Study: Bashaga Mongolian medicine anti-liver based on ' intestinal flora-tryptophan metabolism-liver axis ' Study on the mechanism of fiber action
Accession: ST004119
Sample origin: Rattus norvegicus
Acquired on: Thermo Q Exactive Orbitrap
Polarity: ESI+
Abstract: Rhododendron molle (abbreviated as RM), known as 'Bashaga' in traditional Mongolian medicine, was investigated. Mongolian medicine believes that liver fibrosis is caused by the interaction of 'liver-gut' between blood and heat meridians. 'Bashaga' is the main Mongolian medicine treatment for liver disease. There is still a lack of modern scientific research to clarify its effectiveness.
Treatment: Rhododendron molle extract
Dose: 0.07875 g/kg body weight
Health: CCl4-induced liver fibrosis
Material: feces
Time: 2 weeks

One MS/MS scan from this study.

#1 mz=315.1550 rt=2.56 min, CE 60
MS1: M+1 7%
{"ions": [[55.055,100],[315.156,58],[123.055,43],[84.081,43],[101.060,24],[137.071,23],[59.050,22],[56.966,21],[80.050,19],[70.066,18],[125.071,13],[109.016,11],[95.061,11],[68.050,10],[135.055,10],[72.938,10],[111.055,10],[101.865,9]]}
Composition C14H23N2O6+; not identified further. This ion alone may not settle the call.
Fragment ions: 55.055 = C4H7+; 59.050 = C3H7O+; 68.050 = C4H6N+; 70.066 = C4H8N+; 80.050 = C5H6N+; 84.081 = C5H10N+; 95.061 = C5H7N2+; 101.060 = C5H9O2+; 109.016 = C5H3NO2+•; 111.055 = C5H7N2O+; 123.055 = C6H7N2O+; 125.071 = C6H9N2O+; 135.055 = C7H7N2O+; 137.071 = C7H9N2O+; 315.156 = precursor
